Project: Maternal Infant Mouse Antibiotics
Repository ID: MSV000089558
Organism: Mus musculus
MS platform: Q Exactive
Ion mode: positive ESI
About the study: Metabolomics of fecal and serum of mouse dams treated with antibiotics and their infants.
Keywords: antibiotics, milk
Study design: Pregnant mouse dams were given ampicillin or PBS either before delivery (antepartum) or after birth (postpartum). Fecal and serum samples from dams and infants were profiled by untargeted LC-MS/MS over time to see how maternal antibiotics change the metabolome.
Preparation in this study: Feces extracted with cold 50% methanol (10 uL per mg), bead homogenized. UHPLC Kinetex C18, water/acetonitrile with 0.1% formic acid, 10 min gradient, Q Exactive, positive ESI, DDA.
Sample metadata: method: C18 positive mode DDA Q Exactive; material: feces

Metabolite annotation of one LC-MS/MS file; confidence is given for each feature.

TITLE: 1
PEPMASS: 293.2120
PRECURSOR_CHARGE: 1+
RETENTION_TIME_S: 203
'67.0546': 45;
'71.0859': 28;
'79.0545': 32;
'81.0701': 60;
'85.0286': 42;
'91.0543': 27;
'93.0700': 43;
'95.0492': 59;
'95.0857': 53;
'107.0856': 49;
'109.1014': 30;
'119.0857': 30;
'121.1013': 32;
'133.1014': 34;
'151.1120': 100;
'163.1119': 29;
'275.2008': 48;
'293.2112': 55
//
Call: Fragment formulas: 151.1120 C10H15O+, 81.0701 C6H9+. Composition C18H29O3+; not identified further. (p = 1.00)

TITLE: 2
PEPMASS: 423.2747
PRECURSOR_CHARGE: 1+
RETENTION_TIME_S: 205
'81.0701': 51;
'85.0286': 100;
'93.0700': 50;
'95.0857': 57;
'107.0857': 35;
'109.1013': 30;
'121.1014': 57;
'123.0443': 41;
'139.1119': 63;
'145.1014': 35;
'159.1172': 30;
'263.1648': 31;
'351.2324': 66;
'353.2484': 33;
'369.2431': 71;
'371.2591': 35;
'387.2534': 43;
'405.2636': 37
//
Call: Assigned ions: 369.2431 C24H33O3+, 351.2324 C24H31O2+, 85.0286 C4H5O2+. Composition C24H39O6+; not identified further. Class: Steroids and steroid derivatives. (p = 1.00)

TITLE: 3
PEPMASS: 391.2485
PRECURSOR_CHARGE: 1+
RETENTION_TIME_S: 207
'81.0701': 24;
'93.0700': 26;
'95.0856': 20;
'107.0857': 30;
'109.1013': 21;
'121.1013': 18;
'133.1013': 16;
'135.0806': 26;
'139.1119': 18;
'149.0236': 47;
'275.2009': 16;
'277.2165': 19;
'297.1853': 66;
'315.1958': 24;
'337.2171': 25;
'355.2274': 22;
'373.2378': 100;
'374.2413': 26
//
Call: Composition C23H35O5+; not identified further. (p = 1.00)

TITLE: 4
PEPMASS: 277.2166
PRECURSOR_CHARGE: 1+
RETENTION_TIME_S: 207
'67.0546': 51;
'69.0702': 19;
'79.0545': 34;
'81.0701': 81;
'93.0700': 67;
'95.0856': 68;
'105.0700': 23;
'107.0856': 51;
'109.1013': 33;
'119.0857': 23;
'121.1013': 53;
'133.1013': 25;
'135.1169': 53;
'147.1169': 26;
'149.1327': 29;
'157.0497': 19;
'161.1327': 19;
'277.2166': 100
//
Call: Composition C18H29O2+; not identified further. (p = 1.00)

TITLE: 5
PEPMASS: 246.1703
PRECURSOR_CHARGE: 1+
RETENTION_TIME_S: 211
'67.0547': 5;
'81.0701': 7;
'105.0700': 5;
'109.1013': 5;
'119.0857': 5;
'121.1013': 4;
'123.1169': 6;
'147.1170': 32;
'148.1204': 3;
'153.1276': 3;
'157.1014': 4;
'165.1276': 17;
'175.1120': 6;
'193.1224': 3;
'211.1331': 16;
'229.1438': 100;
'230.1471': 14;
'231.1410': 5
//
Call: Composition C12H24NO4+; not identified further. (p = 1.00)

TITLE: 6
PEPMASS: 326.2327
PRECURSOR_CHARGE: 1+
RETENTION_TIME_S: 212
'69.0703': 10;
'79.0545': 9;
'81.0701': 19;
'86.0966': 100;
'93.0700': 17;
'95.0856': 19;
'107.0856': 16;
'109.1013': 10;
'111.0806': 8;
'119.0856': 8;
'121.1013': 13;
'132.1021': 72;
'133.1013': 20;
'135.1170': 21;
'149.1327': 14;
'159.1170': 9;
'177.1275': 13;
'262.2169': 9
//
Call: Peaks explained: 135.1170 C10H15+, 132.1021 C6H14NO2+, 86.0966 C5H12N+. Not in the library, but it fragments like JA-L-Ile (CCC=CCC1C(=O)CCC1CC(=O)NC(C(=O)O)C(C)CC) offset by +2.0157 = +H2. Ion C18H32NO4+, neutral C18H31NO4. The link is tentative.

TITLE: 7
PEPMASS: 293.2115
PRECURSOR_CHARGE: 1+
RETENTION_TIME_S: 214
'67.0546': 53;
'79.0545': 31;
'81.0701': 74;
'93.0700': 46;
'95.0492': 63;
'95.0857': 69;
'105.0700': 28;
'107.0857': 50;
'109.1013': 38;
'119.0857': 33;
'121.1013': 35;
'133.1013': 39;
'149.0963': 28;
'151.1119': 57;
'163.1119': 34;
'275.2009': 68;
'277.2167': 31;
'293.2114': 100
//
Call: Composition C18H29O3+; not identified further. Class: Fatty Acyls. (p = 1.00)

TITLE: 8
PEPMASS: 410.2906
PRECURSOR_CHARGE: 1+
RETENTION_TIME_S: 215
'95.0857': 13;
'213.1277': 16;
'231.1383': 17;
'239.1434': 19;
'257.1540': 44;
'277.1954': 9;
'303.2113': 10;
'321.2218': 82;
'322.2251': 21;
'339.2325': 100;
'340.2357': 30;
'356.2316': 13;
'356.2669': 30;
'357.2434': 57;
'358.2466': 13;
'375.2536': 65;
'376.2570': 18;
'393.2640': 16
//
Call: C23H40NO5+; most likely C23H36O5 as [M+NH4]+. No structure assigned. Class: Steroids and steroid derivatives. (p = 0.94).
Ranked candidates for C23H36O5 [M+NH4]+: CC(CC(=O)O)C1CCC2C3C(=O)CC4CC(O)CCC4(C)C3CC(O)C12C, p=0.25; CC12CCC(O)CC1CC(=O)C1C2CC(O)C2(C)C(CCCC(=O)O)CCC12, p=0.07; CCCC1(C(O)CC=CC2C(O)CC(=O)C2CC=CCCCC(=O)O)CCC1, p=0.06; CC(CCC(=O)O)C1CCC2C3C(O)CC4CC(O)CCC4(C)C3CC3OC312, p=0.03; not listed, p=0.59

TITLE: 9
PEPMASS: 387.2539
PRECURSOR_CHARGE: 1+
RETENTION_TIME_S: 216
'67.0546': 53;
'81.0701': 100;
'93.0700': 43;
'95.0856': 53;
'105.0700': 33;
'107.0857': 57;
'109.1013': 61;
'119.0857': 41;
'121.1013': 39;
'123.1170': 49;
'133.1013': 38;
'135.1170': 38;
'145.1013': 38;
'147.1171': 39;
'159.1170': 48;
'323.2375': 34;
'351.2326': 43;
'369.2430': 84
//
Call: Composition C24H35O4+; not identified further. (p = 1.00)

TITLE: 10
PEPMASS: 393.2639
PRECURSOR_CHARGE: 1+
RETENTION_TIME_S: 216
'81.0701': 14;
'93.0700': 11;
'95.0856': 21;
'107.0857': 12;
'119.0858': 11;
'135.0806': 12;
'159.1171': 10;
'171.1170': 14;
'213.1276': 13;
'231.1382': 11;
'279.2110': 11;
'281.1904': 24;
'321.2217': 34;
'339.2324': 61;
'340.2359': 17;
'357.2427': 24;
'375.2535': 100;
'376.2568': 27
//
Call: Composition C23H37O5+; not identified further. (p = 1.00)

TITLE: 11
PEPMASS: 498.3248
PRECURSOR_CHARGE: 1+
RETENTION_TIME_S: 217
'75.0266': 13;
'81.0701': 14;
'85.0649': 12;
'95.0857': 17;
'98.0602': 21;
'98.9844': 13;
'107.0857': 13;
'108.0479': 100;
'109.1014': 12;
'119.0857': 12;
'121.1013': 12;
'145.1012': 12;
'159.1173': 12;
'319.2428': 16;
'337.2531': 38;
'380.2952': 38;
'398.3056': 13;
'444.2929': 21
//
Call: Fragments: 380.2952 C26H38NO+, 337.2531 C24H33O+, 108.0479 C3H10NOS+. C27H48NO5S+; most likely C27H47NO5S as [M+H]+. No structure assigned. Class: Steroids and steroid derivatives. (p = 0.93)

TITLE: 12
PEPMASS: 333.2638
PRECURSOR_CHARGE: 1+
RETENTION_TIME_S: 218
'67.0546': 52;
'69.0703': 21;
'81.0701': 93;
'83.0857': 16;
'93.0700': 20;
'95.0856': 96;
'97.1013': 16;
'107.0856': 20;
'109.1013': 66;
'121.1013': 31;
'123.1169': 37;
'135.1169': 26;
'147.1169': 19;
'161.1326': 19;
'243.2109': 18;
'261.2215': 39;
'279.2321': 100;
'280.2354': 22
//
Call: Main product ions: 279.2321 C18H31O2+, 261.2215 C18H29O+, 109.1013 C8H13+, 95.0856 C7H11+, 81.0701 C6H9+, 67.0546 C5H7+. C18H37O5+; most likely C18H36O5 as [M+H]+. No structure assigned. Class: Fatty Acyls. (p = 0.97).
Ranked candidates for C18H36O5 [M+H]+: CCCCCC(O)C(O)CC(O)CCCCCCCCC(=O)O (in silico), p=0.05; 9,10,13-trihydroxystearic acid, CCCCCC(O)CCC(O)C(O)CCCCCCCC(=O)O, p=0.04; 9,12,13-trihydroxyoctadecanoic acid, CCCCCC(O)C(O)CCC(O)CCCCCCCC(=O)O (in silico), p=0.03; not listed, p=0.88
